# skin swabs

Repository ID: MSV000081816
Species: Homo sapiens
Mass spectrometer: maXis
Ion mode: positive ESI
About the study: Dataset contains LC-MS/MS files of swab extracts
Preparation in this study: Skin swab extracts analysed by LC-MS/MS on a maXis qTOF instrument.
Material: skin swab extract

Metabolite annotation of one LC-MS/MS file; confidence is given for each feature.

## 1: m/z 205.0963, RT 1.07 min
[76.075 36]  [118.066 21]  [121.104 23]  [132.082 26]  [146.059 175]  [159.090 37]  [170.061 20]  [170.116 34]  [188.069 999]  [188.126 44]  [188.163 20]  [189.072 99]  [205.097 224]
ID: Peaks explained: 188.069 C11H10NO2+, 146.059 C9H8NO+. Level 2: Tryptophan | C11H12N2O2 | [M+H]+ | NC(Cc1c[nH]c2ccccc12)C(=O)O Alternative with the same formula: O=C(O)CNCc1c[nH]c2ccccc12.

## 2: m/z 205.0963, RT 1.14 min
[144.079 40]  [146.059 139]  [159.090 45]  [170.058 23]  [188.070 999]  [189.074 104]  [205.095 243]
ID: Peaks explained: 188.070 C11H10NO2+, 146.059 C9H8NO+. Neutral formula C11H12N2O2 ([M+H]+); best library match Tryptophan, SMILES NC(Cc1c[nH]c2ccccc12)C(=O)O. Could also be O=C(O)CNCc1c[nH]c2ccccc12.

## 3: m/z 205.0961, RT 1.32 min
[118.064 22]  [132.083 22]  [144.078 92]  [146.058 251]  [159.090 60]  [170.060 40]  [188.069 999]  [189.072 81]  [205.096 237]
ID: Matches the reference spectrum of Tryptophan. Formula C11H12N2O2, ion [M+H]+, structure NC(Cc1c[nH]c2ccccc12)C(=O)O. Ambiguous: O=C(O)CNCc1c[nH]c2ccccc12 fits too.

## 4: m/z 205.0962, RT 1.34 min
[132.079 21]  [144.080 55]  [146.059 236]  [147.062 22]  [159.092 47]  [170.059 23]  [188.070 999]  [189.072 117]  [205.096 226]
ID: Fragments: 188.070 C11H10NO2+, 146.059 C9H8NO+. Composition C11H13N2O2+; not identified further. Likely class: Indoles and derivatives.

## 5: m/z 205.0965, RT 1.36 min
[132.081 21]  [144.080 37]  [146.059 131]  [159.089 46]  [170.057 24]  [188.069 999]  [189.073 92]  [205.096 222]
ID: Main product ions: 188.069 C11H10NO2+, 146.059 C9H8NO+, 144.080 C10H10N+, 132.081 C9H10N+. Tryptophan, C11H12N2O2, [M+H]+, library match (level 2). SMILES NC(Cc1c[nH]c2ccccc12)C(=O)O The spectrum does not separate it from O=C(O)CNCc1c[nH]c2ccccc12.

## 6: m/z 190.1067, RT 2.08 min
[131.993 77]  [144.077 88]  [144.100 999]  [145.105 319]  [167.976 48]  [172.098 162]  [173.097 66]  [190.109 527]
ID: Assigned ions: 172.098 C8H14NO3+, 144.100 C7H14NO2+. Composition C8H16NO4+; not identified further.

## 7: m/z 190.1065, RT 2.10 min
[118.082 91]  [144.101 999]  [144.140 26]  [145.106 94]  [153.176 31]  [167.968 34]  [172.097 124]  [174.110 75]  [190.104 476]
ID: Main product ions: 172.097 C8H14NO3+, 144.101 C7H14NO2+. Composition C8H16NO4+; not identified further.

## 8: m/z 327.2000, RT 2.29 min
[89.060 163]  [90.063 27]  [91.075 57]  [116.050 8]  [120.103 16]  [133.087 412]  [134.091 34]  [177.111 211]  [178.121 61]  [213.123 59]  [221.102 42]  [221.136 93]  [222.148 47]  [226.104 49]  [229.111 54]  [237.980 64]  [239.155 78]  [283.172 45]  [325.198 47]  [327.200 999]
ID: Main product ions: 177.111 C8H17O4+, 133.087 C6H13O3+. C14H30O8, seen as [M+H]+; assigned to heptaethylene glycol, OCCOCCOCCOCCOCCOCCOCCO.
Possible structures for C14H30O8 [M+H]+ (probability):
- heptaethylene glycol, OCCOCCOCCOCCOCCOCCOCCO: 0.91
- something else: 0.09

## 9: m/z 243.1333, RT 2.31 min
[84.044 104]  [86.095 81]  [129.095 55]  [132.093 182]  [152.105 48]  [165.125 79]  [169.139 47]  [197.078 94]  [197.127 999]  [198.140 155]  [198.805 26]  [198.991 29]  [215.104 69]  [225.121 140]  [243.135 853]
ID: Fragment formulas: 225.121 C11H17N2O3+, 197.127 C10H17N2O2+. Likely formula C11H18N2O4 ([M+H]+, ion C11H19N2O4+).
Possible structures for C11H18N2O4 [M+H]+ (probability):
- Pyroglutamylleucine, CC(C)CC(NC(=O)C1CCC(=O)N1)C(=O)O: 0.36
- PyroglutamylIsoleucine, CCC(C)C(NC(=O)C1CCC(=O)N1)C(=O)O: 0.12
- something else: 0.52

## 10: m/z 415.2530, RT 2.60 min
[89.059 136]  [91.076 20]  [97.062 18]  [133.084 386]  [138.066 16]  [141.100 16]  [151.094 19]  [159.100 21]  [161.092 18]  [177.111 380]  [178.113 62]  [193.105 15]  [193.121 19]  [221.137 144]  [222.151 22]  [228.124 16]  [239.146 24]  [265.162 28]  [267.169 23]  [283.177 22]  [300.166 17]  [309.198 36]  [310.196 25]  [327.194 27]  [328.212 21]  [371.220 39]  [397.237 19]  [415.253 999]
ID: Fragments: 221.137 C10H21O5+, 177.111 C8H17O4+, 133.084 C6H13O3+. Level 3: C18H38O10 | [M+H]+ | Nonaethylene glycol or isomer | OCCOCCOCCOCCOCCOCCOCCOCCOCCO

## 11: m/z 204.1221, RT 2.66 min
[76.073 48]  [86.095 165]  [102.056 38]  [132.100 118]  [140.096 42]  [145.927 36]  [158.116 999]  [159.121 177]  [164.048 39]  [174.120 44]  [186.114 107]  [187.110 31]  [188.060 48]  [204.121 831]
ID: Peaks explained: 186.114 C9H16NO3+, 158.116 C8H16NO2+, 132.100 C6H14NO2+, 86.095 C5H12N+. Composition C9H18NO4+; not identified further. Likely class: Carboxylic acids and derivatives.

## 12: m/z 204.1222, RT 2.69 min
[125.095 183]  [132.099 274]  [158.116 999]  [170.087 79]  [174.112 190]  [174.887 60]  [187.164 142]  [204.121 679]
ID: Fragment formulas: 174.112 C8H16NO3+, 158.116 C8H16NO2+, 125.095 C8H13O+. Composition C9H18NO4+; not identified further.

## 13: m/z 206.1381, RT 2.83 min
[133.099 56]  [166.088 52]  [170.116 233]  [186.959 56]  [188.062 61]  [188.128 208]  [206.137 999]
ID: Main product ions: 188.128 C9H18NO3+, 170.116 C9H16NO2+. Likely formula C9H19NO4 ([M+H]+, ion C9H20NO4+).
Possible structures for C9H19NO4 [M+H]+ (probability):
- Dexpanthenol, CC(C)(CO)C(O)C(=O)NCCCO: 0.37
- 2-(hydroxymethyl)-6-propylpiperidine-3,4,5-triol, CCCC1NC(CO)C(O)C(O)C1O: 0.06
- CCCC(O)C1NC(CO)C(O)C1O: 0.06
- something else: 0.51

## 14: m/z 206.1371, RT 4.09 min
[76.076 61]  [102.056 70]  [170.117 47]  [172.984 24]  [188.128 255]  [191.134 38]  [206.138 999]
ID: Assigned ions: 188.128 C9H18NO3+, 102.056 C4H8NO2+, 76.076 C3H10NO+. C9H19NO4, seen as [M+H]+; assigned to Dexpanthenol, CC(C)(CO)C(O)C(=O)NCCCO.
Possible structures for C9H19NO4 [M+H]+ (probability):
- Dexpanthenol, CC(C)(CO)C(O)C(=O)NCCCO: 0.92
- something else: 0.08

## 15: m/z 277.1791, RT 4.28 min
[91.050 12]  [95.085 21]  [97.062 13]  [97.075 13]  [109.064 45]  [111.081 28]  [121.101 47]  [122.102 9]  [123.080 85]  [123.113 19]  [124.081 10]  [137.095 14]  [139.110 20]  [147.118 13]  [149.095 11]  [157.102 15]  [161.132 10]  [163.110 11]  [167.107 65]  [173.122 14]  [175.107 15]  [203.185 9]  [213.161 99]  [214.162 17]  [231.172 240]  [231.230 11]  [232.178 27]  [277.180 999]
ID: Peaks explained: 231.172 C16H23O+, 213.161 C16H21+, 123.080 C8H11O+. Composition C17H25O3+; not identified further.

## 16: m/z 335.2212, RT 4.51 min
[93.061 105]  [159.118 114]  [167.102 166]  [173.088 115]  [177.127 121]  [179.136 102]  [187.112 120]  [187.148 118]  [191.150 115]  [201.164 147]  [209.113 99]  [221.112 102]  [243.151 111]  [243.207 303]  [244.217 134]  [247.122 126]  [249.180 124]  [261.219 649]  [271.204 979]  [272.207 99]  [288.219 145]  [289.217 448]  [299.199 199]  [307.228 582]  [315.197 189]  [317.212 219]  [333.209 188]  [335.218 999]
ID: Peaks explained: 307.228 C19H31O3+, 271.204 C19H27O+, 261.219 C18H29O+. Composition C20H31O4+; not identified further.

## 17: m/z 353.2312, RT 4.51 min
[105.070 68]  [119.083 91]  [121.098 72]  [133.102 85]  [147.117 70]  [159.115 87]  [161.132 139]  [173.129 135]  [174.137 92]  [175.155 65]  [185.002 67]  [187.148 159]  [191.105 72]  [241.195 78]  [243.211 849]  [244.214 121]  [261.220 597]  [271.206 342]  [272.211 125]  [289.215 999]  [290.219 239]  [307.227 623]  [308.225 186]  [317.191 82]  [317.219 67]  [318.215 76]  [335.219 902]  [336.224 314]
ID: Fragment formulas: 335.219 C20H31O4+, 307.227 C19H31O3+, 289.215 C19H29O2+, 271.206 C19H27O+, 261.220 C18H29O+, 243.211 C18H27+. Composition C20H33O5+; not identified further.

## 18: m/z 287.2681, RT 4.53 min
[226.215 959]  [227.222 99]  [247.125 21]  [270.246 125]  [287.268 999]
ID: Likely formula C16H34N2O2 ([M+H]+, ion C16H35N2O2+).
Possible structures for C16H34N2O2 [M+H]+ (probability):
- N-[2-(2-hydroxyethylamino)ethyl]dodecanamide, CCCCCCCCCCCC(=O)NCCNCCO: 0.47
- N-(2-aminoethyl)-N-(2-hydroxyethyl)dodecanamide, CCCCCCCCCCCC(=O)N(CCN)CCO: 0.05
- something else: 0.48

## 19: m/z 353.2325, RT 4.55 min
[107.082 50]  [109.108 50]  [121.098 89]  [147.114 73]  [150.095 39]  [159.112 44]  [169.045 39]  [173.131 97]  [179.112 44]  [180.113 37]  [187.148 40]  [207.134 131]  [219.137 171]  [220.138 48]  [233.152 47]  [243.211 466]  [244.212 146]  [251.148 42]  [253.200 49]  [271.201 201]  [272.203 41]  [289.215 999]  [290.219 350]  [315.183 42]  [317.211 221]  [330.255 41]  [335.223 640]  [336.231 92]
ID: Assigned ions: 335.223 C20H31O4+, 317.211 C20H29O3+, 289.215 C19H29O2+, 243.211 C18H27+. Likely formula C20H32O5 ([M+H]+, ion C20H33O5+).

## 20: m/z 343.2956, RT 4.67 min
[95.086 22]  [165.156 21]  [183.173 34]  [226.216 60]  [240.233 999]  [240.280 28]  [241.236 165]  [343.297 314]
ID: Composition C19H39N2O3+; not identified further. Likely class: Carboxylic acids and derivatives.

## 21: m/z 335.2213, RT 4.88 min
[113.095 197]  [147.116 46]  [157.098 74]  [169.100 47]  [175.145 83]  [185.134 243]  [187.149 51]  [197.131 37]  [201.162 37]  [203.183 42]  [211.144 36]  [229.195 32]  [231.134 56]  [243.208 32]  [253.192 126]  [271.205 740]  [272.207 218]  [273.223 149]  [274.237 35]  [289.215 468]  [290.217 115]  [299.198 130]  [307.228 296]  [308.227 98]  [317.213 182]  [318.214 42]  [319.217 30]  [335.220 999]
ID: Assigned ions: 307.228 C19H31O3+, 289.215 C19H29O2+, 271.205 C19H27O+. Likely formula C20H30O4 ([M+H]+, ion C20H31O4+).
Possible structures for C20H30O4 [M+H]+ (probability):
- CC(C)C12CCC3(CCC4C(C)(C(=O)O)CCCC4(C)C3=O)C1O2: 0.06
- CC(C)C(=O)CCC1C(C=O)=CCC2C(C)(C(=O)O)CCCC12C: 0.04
- something else: 0.90

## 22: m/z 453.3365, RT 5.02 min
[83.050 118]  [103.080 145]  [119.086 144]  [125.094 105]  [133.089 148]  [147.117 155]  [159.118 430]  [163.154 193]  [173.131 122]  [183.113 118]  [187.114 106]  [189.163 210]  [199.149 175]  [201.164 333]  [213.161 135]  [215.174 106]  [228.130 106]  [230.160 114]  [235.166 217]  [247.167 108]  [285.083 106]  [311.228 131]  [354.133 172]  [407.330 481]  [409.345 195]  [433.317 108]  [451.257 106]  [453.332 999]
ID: Fragments: 407.330 C29H43O+, 201.164 C15H21+, 159.118 C12H15+. Composition C30H45O3+; not identified further.
